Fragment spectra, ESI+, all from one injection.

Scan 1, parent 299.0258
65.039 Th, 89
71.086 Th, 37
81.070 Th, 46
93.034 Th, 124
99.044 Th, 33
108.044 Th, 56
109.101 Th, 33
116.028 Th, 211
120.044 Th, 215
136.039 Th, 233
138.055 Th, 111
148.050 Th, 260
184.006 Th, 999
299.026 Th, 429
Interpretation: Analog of sulfamethizole (Cc1nnc(NS(=O)(=O)c2ccc(N)cc2)s1); mass difference +27.9949, +CO. That gives C10H10N4O3S2 ([M+H]+). The link is tentative. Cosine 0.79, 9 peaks. tR 141 s.
Peak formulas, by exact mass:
299.026 C10H11N4O3S2+ precursor
184.006 C7H6NO3S+ loss of C3H5N3S
148.050 C7H6N3O+ loss of C3H5NO2S2
138.055 C7H8NO2+ loss of C3H3N3OS2
136.039 C7H6NO2+ loss of C3H5N3OS2
120.044 C7H6NO+ loss of C3H5N3O2S2
116.028 C3H6N3S+ loss of C7H5NO3S
108.044 C6H6NO+ loss of C4H5N3O2S2
93.034 C6H5O+
65.039 C5H5+

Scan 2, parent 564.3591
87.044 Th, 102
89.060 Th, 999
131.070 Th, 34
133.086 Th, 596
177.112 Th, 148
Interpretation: Level 2: dodecaethylene glycol | C24H50O13 | [M+NH4]+ | OCCOCCOCCOCCOCCOCCOCCOCCOCCOCCOCCOCCO Isomers are not excluded. Compound class: Organic oxygen compounds > Organooxygen compounds. tR 143 s.
Peak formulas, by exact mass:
177.112 C8H17O4+ from *CCOCCOCCOCCO
133.086 C6H13O3+ from *CCOCCOCCO
131.070 C6H11O3+
89.060 C4H9O2+ from *CCOCCO
87.044 C4H7O2+

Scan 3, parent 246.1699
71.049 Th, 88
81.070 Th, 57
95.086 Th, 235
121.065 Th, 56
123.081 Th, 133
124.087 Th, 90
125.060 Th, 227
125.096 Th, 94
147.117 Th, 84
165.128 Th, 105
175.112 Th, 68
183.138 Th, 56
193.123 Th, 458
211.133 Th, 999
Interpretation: C12H24NO4+; most likely C12H20O4 as [M+NH4]+. No structure assigned. (p = 0.94). tR 144 s.
Peak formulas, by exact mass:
211.133 C12H19O3+ loss of H2O + NH3
193.123 C12H17O2+ loss of 2 H2O + NH3
183.138 C11H19O2+ loss of CH5NO2
175.112 C12H15O+ loss of H9NO3
165.128 C11H17O+ loss of CH7NO3
147.117 C11H15+ loss of CH9NO4
125.096 C8H13O+ loss of C4H11NO3
125.060 C7H9O2+ loss of C5H15NO2
123.081 C8H11O+ loss of C4H13NO3
121.065 C8H9O+ loss of C4H15NO3
95.086 C7H11+ loss of C5H13NO4
81.070 C6H9+ loss of C6H15NO4
71.049 C4H7O+ loss of C8H17NO3

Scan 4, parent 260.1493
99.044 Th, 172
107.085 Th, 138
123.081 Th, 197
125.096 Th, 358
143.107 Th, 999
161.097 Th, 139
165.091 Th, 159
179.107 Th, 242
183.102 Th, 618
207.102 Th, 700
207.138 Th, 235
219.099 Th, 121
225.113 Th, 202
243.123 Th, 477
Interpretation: Composition C12H22NO5+; not identified further. (p = 1.00). tR 145 s.
Peak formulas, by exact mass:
243.123 C12H19O5+ loss of NH3
225.113 C12H17O4+ loss of H2O + NH3
207.102 C12H15O3+ loss of 2 H2O + NH3
183.102 C10H15O3+ loss of C2H7NO2
179.107 C11H15O2+ loss of CH7NO3
165.091 C10H13O2+ loss of C2H9NO3
161.097 C11H13O+ loss of CH9NO4
143.107 C8H15O2+ loss of C4H7NO3
125.096 C8H13O+ loss of C4H9NO4
123.081 C8H11O+ loss of C4H11NO4
107.085 C8H11+ loss of C4H11NO5
99.044 C5H7O2+ loss of C7H15NO3

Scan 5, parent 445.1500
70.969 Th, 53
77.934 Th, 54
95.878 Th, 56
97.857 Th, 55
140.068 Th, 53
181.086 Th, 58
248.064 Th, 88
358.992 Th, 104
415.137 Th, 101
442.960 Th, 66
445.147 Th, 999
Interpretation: Unknown. tR 145 s.

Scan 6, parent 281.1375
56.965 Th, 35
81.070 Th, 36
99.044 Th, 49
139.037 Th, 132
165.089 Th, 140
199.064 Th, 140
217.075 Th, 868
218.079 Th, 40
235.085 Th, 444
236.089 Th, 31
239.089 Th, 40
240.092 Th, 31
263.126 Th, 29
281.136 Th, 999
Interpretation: No annotation. tR 141 s.

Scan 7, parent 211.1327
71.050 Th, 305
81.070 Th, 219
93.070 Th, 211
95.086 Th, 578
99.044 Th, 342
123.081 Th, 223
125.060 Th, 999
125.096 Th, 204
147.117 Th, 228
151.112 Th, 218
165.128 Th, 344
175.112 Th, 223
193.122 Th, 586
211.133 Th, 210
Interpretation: Composition C12H19O3+; not identified further. (p = 1.00) May be an in-source fragment of scan 3. tR 144 s.
Peak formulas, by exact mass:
211.133 C12H19O3+ precursor
193.122 C12H17O2+ loss of H2O
175.112 C12H15O+ loss of 2 H2O
165.128 C11H17O+ loss of CH2O2
151.112 C10H15O+ loss of C2H4O2
147.117 C11H15+ loss of CH2O2 + H2O
125.096 C8H13O+ loss of C4H6O2
125.060 C7H9O2+ loss of C5H10O
123.081 C8H11O+ loss of C4H8O2
99.044 C5H7O2+ loss of C7H12O
95.086 C7H11+ loss of C5H8O3
93.070 C7H9+ loss of C5H10O3
81.070 C6H9+ loss of C6H10O3
71.050 C4H7O+ loss of C8H12O2

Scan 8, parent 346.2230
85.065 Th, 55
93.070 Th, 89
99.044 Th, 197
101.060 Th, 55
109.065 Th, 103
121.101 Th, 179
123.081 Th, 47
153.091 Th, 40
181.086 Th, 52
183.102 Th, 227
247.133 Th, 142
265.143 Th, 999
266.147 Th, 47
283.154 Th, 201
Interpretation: C17H32NO6+; most likely C17H28O6 as [M+NH4]+. No structure assigned. (p = 0.95). tR 144 s.
Peak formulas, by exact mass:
283.154 C15H23O5+ loss of C2H9NO
265.143 C15H21O4+ loss of C2H11NO2
247.133 C15H19O3+ loss of C2H13NO3
183.102 C10H15O3+ loss of C7H17NO3
181.086 C10H13O3+ loss of C7H19NO3
123.081 C8H11O+
109.065 C7H9O+
101.060 C5H9O2+
99.044 C5H7O2+
93.070 C7H9+
85.065 C5H9O+

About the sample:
Sample origin: Homo sapiens
Acquired on: Q Exactive
Sample metadata: method: C18 positive ESI, Q Exactive
Project: Amerindians UrbanizationGradient
